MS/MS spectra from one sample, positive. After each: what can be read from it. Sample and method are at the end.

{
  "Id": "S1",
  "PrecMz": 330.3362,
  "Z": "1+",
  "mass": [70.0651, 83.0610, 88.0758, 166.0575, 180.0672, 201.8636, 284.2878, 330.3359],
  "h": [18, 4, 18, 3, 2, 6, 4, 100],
  "annotation": ["C4H8N+", "", "C4H10NO+", "", "", "", "", "precursor"]
}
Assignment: Ion formula C20H44NO2+; adduct and structure open. Retention 11.2 min.
Candidates for C20H43NO2 [M+H]+, with the chance of each: 2-[hexadecyl(2-hydroxyethyl)amino]ethanol, CCCCCCCCCCCCCCCCN(CCO)CCO 27%; something else 73%

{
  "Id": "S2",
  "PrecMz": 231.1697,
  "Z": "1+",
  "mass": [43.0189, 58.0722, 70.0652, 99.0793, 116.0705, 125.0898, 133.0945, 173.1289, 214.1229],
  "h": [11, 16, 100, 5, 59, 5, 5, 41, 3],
  "annotation": ["", "", "C4H8N+", "", "C5H10NO2+", "", "", "C8H17N2O2+ (loss of C3H6O)", ""]
}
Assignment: Ion formula C11H23N2O3+; adduct and structure open. Retention 11.9 min.

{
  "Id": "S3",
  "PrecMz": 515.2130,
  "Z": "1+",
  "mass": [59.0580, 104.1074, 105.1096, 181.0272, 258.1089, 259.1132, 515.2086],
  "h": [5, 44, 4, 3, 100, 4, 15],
  "annotation": ["", "C5H14NO+", "", "", "C12H18O6+•", "", "precursor"]
}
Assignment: Ion formula C16H41N2O12P2+; adduct and structure open. Retention 12.2 min.

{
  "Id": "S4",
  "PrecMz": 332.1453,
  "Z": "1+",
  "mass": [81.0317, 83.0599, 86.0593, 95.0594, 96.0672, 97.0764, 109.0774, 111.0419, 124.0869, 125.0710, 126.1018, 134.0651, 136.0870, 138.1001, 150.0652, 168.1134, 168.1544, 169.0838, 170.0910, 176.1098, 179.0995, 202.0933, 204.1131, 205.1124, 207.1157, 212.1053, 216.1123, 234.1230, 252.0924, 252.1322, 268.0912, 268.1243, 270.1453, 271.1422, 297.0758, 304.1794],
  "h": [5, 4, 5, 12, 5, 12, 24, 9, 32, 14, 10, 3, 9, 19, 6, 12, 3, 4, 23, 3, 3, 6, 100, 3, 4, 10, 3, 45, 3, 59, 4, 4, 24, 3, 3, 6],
  "annotation": ["", "", "C4H8NO+", "C5H7N2+", "", "C5H9N2+", "", "", "C6H10N3+", "C6H9N2O+", "C6H12N3+", "", "C7H10N3+", "", "C7H8N3O+", "C8H14N3O+", "", "", "", "", "", "", "C11H14N3O+", "", "", "", "", "C12H16N3O2+ (loss of CH6O5)", "", "", "", "", "C12H20N3O4+ (loss of CH2O3)", "", "", ""]
}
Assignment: Likely formula C13H21N3O7 ([M+H]+, ion C13H22N3O7+). Retention 12.8 min.
Candidates for C13H21N3O7 [M+H]+, with the chance of each: Cn1cnc(CC(NCC(=O)C(O)C(O)C(O)CO)C(=O)O)c1 (in silico) 8%; Cn1cnc(CC(NCC2(O)OC(CO)C(O)C2O)C(=O)O)c1 (in silico) 4%; something else 88%

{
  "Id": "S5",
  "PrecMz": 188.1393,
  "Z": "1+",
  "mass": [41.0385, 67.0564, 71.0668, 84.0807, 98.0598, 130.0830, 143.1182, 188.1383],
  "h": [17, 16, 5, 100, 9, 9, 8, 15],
  "annotation": ["C3H5+", "", "", "C5H10N+", "C5H8NO+ (loss of C3H10N2O)", "", "C7H15N2O+ (loss of CH3NO)", "precursor"]
}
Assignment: Likely formula C8H17N3O2 ([M+H]+, ion C8H18N3O2+). Retention 13.1 min.
Candidates for C8H17N3O2 [M+H]+, with the chance of each: NIL, CC(=N)NCCCCC(N)C(=O)O 30%; N-acetyl-2,6-diaminohexanamide, CC(=O)NC(=O)C(N)CCCCN 4%; something else 66%

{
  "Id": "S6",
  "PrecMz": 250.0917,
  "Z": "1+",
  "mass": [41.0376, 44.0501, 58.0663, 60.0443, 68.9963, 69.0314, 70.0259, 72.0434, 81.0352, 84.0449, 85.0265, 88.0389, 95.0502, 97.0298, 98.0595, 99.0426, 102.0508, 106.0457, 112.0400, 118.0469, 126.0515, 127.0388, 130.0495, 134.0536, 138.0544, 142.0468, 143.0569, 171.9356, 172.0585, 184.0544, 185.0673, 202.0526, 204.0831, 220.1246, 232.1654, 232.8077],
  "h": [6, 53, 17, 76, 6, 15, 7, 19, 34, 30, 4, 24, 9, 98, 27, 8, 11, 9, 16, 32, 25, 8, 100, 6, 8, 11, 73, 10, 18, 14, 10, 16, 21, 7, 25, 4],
  "annotation": ["C3H5+", "C2H6N+", "", "C2H6NO+", "C3HO2+", "", "", "C3H6NO+", "", "C4H6NO+", "", "C3H6NO2+", "", "", "C5H8NO+", "", "", "", "C5H6NO2+", "", "", "C6H7O3+", "C5H8NO3+", "", "C7H8NO2+", "", "", "", "", "", "C8H11NO4+•", "", "", "", "", ""]
}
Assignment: Ion formula C9H16NO7+; adduct and structure open. Retention 13.1 min.

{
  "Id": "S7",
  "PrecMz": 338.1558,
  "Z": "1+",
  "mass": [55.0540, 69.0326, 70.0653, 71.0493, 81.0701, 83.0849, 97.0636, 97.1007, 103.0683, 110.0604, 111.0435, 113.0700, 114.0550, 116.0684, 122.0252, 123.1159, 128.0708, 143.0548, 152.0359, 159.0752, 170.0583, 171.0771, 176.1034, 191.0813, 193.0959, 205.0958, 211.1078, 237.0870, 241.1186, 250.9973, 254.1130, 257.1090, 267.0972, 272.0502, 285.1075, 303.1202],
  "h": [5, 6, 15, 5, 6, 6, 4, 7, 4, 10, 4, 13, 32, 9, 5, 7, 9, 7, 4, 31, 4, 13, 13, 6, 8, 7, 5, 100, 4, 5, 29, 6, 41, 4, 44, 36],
  "annotation": ["C4H7+", "C4H5O+", "C4H8N+", "C4H7O+", "C6H9+", "C6H11+", "", "C7H13+", "", "C6H8NO+", "", "C5H9N2O+", "C5H8NO2+", "", "", "C9H15+", "C6H10NO2+", "", "", "", "", "C7H11N2O3+", "C6H14N3O3+", "C10H11N2O2+", "", "", "C10H15N2O3+", "C11H13N2O4+", "C11H17N2O4+ (loss of CH7NO4)", "", "C11H16N3O4+ (loss of CH8O4)", "", "C12H15N2O5+ (loss of H9NO3)", "", "C12H17N2O6+ (loss of 2 H2O + NH3)", ""]
}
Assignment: Likely formula C12H23N3O8 ([M+H]+, ion C12H24N3O8+). Retention 13.2 min.
Candidates for C12H23N3O8 [M+H]+, with the chance of each: NC(=O)NCCCC(NCC(=O)C(O)C(O)C(O)CO)C(=O)O (in silico) 12%; NC(=O)NCCCC(NCC1(O)OC(CO)C(O)C1O)C(=O)O (in silico) 3%; something else 85%

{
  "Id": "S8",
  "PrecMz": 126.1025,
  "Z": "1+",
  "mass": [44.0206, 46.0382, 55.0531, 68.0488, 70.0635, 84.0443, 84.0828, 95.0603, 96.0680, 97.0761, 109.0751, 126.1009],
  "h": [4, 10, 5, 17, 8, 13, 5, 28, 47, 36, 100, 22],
  "annotation": ["", "", "", "C4H6N+ (loss of C2H6N2)", "", "", "", "C5H7N2+ (loss of CH5N)", "", "C5H9N2+ (loss of CH3N)", "C6H9N2+ (loss of NH3)", ""]
}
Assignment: Ion formula C6H12N3+; adduct and structure open. Possibly formed in the source. Retention 13.3 min.

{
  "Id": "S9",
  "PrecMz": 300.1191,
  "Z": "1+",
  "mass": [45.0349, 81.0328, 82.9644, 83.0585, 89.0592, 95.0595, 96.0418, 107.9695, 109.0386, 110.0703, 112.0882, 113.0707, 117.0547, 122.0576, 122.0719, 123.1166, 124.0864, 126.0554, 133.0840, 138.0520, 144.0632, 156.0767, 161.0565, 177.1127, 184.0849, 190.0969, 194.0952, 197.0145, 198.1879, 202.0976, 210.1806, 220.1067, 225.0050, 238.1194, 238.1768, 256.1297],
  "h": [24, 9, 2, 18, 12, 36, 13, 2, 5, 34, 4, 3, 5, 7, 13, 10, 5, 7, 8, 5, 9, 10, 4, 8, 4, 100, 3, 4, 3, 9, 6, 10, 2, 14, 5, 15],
  "annotation": ["", "C5H5O+", "", "", "C4H9O2+", "C5H7N2+", "", "", "C5H5N2O+", "C5H8N3+", "", "", "C5H9O3+", "", "C6H8N3+", "C9H15+", "C6H10N3+", "C6H8NO2+", "", "", "", "C6H10N3O2+", "C5H9N2O4+", "", "", "C10H12N3O+", "", "", "", "C11H12N3O+ (loss of CH6O5)", "", "", "", "C11H16N3O3+ (loss of CH2O3)", "", "C11H18N3O4+ (loss of CO2)"]
}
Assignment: Ion formula C12H18N3O6+; adduct and structure open. Retention 13.5 min.
Candidates, with the chance of each: O=C(O)CCCC(NC(Cc1cnc[nH]1)C(=O)O)C(=O)O as [M+H]+ 8%; <small>D</small>-Fructose-<small>L</small>-histidine, O=C(O)C(Cc1cnc[nH]1)NCC(=O)C(O)C(O)C(O)CO as [M+H-H2O]+ 5%; something else 87%

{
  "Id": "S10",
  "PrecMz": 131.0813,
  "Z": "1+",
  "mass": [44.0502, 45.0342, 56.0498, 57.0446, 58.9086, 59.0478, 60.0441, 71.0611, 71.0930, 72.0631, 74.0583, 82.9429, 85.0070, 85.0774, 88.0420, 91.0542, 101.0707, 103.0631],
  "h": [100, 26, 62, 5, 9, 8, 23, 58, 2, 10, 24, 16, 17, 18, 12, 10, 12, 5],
  "annotation": ["C2H6N+ (loss of C3H5NO2)", "C2H5O+ (loss of C3H6N2O)", "C3H6N+ (loss of C2H5NO2)", "C2H5N2+ (loss of C3H6O2)", "", "", "C2H6NO+ (loss of C3H5NO)", "C3H7N2+ (loss of C2H4O2)", "", "", "", "", "", "", "", "", "C4H9N2O+ (loss of CH2O)", ""]
}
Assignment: Likely formula C5H10N2O2 ([M+H]+, ion C5H11N2O2+). Class: Carboxylic acids and derivatives. Retention 14.1 min.
Candidates for C5H10N2O2 [M+H]+, with the chance of each: 2-imidazolidin-1-ylacetic acid, O=C(O)CN1CCNC1 46%; something else 54%

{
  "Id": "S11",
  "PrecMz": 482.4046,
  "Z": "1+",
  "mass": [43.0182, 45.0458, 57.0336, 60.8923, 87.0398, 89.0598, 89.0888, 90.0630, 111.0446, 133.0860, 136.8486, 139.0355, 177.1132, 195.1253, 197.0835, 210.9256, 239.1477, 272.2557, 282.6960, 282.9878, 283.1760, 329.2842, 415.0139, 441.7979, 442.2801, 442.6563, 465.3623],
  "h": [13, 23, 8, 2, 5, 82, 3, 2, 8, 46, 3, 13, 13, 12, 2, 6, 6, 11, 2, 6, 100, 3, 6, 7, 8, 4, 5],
  "annotation": ["C2H3O+", "", "C3H5O+", "", "", "", "", "", "C6H7O2+", "", "", "", "", "C11H17NO2+•", "", "", "", "", "", "", "C12H27O7+", "", "", "", "", "", ""]
}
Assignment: Likely formula C25H52O7 ([M+NH4]+, ion C25H56NO7+). Class: Organooxygen compounds. Retention 20.5 min.
Candidates for C25H52O7 [M+NH4]+, with the chance of each: CCCCCCCCCCCCCOCCOCCOCCOCCOCCOCCO 50%; something else 50%

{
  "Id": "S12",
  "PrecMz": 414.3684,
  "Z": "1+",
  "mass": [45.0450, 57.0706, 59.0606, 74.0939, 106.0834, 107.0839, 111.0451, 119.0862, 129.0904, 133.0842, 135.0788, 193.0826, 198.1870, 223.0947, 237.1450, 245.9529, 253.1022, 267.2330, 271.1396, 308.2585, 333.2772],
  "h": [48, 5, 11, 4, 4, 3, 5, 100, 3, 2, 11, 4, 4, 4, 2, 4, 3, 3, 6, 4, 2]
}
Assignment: No confident match or formula. Retention 20.5 min.

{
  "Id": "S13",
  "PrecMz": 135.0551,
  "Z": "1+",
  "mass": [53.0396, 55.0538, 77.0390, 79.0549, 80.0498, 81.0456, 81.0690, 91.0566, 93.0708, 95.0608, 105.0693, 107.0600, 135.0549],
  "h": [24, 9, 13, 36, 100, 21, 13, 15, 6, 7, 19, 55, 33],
  "annotation": ["", "", "C6H5+ (loss of CH2N2O)", "C6H7+ (loss of CN2O)", "C5H6N+ (loss of C2HNO)", "C4H5N2+ (loss of C3H2O)", "", "", "", "", "", "C6H7N2+ (loss of CO)", "precursor"]
}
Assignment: Likely formula C7H6N2O ([M+H]+, ion C7H7N2O+). Retention 21.7 min.

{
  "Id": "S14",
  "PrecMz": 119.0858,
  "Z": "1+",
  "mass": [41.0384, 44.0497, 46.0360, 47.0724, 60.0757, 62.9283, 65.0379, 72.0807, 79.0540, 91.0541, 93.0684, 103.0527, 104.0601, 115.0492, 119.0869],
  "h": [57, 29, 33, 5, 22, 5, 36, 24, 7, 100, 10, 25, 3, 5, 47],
  "annotation": ["C3H5+ (loss of C6H6)", "", "", "", "", "", "C5H5+ (loss of C4H6)", "", "C6H7+ (loss of C3H4)", "C7H7+ (loss of C2H4)", "", "", "", "", "precursor"]
}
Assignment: Ion formula C9H11+; adduct and structure open. Possibly formed in the source. Retention 21.8 min.

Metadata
Organism or sample type: Homo sapiens
Mass spectrometer: 6545 Q-TOF LC/MS
Study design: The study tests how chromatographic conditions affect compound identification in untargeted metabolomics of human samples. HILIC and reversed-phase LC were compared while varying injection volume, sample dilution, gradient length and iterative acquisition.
Sample: dose: 2 uL injection
Dataset: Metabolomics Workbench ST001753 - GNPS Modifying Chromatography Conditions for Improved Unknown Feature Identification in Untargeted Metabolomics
Tags: GNPS
